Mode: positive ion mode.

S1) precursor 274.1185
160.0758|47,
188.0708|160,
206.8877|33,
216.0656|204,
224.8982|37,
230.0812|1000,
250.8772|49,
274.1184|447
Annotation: Tentative composition C14H16N3O3+. Retention 6.7 min.

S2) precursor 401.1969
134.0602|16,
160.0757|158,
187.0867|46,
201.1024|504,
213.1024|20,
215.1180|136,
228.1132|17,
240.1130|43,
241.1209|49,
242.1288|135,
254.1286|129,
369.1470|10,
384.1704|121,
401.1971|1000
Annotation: The ion is C24H25N4O2+. Retention 6.7 min.

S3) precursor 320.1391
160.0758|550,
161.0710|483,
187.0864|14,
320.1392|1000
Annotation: Peaks explained: 161.0710 C9H9N2O+, 160.0758 C10H10NO+. C19H18N3O2+; most likely C19H17N3O2 as [M+H]+. No structure assigned. Retention 6.7 min.
Chance of each structure for C19H17N3O2 [M+H]+: CN1c2ccccc2C(=O)N2CCc3c([nH]c4ccc(O)cc34)C21: 48% | Cn1nc(C(=O)N2CCc3ccccc3C2)c2ccccc2c1=O: 4% | other: 48%

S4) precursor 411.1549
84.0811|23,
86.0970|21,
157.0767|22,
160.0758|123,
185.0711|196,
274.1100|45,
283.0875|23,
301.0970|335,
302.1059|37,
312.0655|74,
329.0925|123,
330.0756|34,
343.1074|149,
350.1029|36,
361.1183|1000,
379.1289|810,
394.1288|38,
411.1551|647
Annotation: Ion C22H23N2O6+; neutral C22H22N2O6, RDBE 13; structure open. Retention 6.7 min.

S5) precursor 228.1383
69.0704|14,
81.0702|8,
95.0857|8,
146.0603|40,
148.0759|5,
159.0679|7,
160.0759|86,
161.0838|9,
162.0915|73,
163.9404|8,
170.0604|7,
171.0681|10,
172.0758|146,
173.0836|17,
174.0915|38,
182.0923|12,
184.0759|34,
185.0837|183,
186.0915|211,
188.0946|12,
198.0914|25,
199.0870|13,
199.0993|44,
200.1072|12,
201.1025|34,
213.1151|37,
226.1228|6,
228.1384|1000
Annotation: Peaks explained: 186.0915 C12H12NO+, 174.0915 C11H12NO+, 172.0758 C11H10NO+, 162.0915 C10H12NO+, 160.0759 C10H10NO+, 146.0603 C9H8NO+. The ion is C15H18NO+. Retention 6.8 min.

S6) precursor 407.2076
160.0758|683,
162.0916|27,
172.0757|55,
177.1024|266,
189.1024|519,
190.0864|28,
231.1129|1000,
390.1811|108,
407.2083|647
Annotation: C23H27N4O3+; most likely C23H26N4O3 as [M+H]+. No structure assigned. Retention 6.8 min.

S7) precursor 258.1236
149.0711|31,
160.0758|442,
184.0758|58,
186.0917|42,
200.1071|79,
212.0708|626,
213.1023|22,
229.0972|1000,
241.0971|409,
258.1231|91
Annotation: Main product ions: 241.0971 C14H13N2O2+, 229.0972 C13H13N2O2+, 212.0708 C13H10NO2+, 160.0758 C10H10NO+. C14H16N3O2+; most likely C14H15N3O2 as [M+H]+. No structure assigned. Retention 6.8 min.

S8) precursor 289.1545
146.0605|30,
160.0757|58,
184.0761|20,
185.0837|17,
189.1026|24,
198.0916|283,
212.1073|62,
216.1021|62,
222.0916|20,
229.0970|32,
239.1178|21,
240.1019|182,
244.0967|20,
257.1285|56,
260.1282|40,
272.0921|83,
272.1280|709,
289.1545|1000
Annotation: C16H21N2O3+; most likely C16H20N2O3 as [M+H]+. No structure assigned. Retention 6.8 min.
Chance of each structure for C16H20N2O3 [M+H]+: N-[2-(5-hydroxy-1H-indol-3-yl)ethyl]-5-oxohexanamide, CC(=O)CCCC(=O)NCCc1c[nH]c2ccc(O)cc12: 18% | other: 82%

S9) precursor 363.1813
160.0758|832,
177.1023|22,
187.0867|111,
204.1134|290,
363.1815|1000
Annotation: Fragments: 204.1134 C11H14N3O+, 187.0867 C11H11N2O+, 160.0758 C10H10NO+. C21H23N4O2+; most likely C21H22N4O2 as [M+H]+. No structure assigned. Retention 6.8 min.

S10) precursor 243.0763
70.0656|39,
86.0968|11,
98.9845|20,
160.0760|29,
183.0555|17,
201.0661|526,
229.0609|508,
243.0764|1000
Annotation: C13H11N2O3+; most likely C13H10N2O3 as [M+H]+. No structure assigned. Retention 6.8 min.
Chance of each structure for C13H10N2O3 [M+H]+: methyl 4-oxo-1,5-dihydropyrido[3,2-b]indole-2-carboxylate, COC(=O)c1cc(=O)c2[nH]c3ccccc3c2[nH]1: 7% | Begonanline, COC(=O)c1nccc2c1[nH]c1ccc(O)cc12: 6% | methyl 5-oxo-2,9-dihydropyrido[3,4-b]indole-3-carboxylate, COC(=O)c1cc2c(c[nH]1)[nH]c1cccc(=O)c12: 5% | 4-hydroxy-1-methoxycarbonyl-beta-carboline, COC(=O)c1ncc(O)c2c1[nH]c1ccccc12: 4% | methyl 6-hydroxy-9H-pyrido[3,4-b]indole-3-carboxylate, COC(=O)c1cc2c(cn1)[nH]c1ccc(O)cc12: 4% | other: 74%

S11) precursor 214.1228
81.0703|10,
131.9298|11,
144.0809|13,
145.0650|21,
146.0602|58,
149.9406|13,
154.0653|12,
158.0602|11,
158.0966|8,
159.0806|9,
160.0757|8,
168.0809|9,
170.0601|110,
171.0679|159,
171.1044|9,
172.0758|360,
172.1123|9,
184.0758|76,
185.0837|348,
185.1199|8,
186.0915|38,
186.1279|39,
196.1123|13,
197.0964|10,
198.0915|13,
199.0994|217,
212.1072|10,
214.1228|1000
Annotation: Assigned ions: 184.0758 C12H10NO+, 172.0758 C11H10NO+, 170.0601 C11H8NO+. The ion is C14H16NO+. Retention 6.9 min.

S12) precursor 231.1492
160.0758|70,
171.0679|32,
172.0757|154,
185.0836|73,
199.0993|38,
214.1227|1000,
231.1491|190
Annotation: Fragments: 214.1227 C14H16NO+, 172.0757 C11H10NO+, 160.0758 C10H10NO+. C14H19N2O+; most likely C14H18N2O as [M+H]+. No structure assigned. Retention 6.9 min.
Chance of each structure for C14H18N2O [M+H]+: 1-propyl-2,3,4,9-tetrahydro-1H-pyrido[3,4-b]indol-6-ol, CCCC1NCCc2c1[nH]c1ccc(O)cc21: 8% | 8-amino-6-ethyl-6,7,8,9-tetrahydro-5H-carbazol-3-ol, CCC1Cc2c([nH]c3ccc(O)cc23)C(N)C1: 4% | other: 88%

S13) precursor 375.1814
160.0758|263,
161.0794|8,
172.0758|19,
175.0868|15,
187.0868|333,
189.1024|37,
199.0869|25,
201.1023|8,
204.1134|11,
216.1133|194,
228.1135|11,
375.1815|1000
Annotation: C22H23N4O2+; most likely C22H22N4O2 as [M+H]+. No structure assigned. Retention 6.9 min.

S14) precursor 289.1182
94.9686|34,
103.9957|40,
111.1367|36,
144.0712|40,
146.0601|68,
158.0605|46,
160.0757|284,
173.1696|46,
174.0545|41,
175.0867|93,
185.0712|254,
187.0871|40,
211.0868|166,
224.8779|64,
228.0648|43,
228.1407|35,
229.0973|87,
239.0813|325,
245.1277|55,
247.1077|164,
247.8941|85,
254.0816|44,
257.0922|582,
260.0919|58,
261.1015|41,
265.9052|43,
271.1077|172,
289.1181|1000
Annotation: C15H17N2O4+; most likely C15H16N2O4 as [M+H]+. No structure assigned. Retention 7.0 min.
Chance of each structure for C15H16N2O4 [M+H]+: COC(=O)C=CC(=O)NCCc1c[nH]c2ccc(O)cc12 (in silico): 14% | CC(=O)CC(=O)N(C=O)CCc1c[nH]c2ccc(O)cc12 (in silico): 3% | other: 83%

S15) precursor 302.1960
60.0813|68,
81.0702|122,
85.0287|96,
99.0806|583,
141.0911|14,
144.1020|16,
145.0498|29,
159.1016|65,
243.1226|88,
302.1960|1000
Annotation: C15H28NO5+; most likely C15H27NO5 as [M+H]+. No structure assigned. Retention 7.0 min.
Chance of each structure for C15H27NO5 [M+H]+: CC1CCCC(CC(=O)OC(CC(=O)[O-])C[N+](C)(C)C)O1 (in silico): 12% | CCC1CCC(CC(=O)OC(CC(=O)[O-])C[N+](C)(C)C)O1 (in silico): 3% | other: 85%

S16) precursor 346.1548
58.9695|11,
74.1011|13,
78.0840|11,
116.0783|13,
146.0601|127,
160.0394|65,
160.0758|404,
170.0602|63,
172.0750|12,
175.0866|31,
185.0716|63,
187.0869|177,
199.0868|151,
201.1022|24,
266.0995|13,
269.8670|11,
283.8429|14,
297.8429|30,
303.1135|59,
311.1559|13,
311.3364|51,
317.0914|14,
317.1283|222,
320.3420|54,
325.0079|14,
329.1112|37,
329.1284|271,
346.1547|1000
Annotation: Assigned ions: 329.1284 C21H17N2O2+, 317.1283 C20H17N2O2+, 160.0758 C10H10NO+. C21H20N3O2+; most likely C21H19N3O2 as [M+H]+. No structure assigned. Retention 7.0 min.

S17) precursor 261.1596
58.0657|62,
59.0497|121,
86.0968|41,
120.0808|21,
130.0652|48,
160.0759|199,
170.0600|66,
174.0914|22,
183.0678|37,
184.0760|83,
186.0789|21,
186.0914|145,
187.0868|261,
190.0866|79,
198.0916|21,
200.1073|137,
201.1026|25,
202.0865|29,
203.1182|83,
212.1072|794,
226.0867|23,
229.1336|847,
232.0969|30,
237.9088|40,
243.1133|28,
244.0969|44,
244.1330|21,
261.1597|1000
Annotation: The ion is C15H21N2O2+. Retention 7.1 min.

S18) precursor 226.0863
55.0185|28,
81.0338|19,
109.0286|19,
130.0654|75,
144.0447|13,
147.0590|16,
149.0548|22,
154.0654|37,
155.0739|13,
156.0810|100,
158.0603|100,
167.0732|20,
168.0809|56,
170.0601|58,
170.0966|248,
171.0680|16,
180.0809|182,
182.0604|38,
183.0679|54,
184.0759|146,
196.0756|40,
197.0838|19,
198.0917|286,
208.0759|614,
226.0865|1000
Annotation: Main product ions: 208.0759 C14H10NO+, 198.0917 C13H12NO+, 180.0809 C13H10N+, 170.0966 C12H12N+. The ion is C14H12NO2+. Class: Indoles and derivatives. Retention 7.1 min.

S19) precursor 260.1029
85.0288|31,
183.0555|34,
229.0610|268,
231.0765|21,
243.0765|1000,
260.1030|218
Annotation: Fragments: 243.0765 C13H11N2O3+, 229.0610 C12H9N2O3+. C13H14N3O3+; most likely C13H13N3O3 as [M+H]+. No structure assigned. Retention 7.1 min.

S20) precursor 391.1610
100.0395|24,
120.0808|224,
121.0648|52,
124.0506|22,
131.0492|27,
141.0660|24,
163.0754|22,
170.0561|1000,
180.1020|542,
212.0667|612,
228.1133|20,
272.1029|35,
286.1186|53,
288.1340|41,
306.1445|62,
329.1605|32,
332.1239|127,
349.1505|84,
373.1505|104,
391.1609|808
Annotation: C18H23N4O6+; most likely C18H22N4O6 as [M+H]+. No structure assigned. Class: Carboxylic acids and derivatives. Retention 7.2 min.

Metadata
Species: Caenorhabditis elegans
Acquired on: Q Exactive HF
Material: worm body (endo-metabolome)
Genotype: wild type
Method: positive mode, MS2 top10
Strain: N2 (wild type)
Project: Serotonin biosynthesis and metabolism in C. elegans
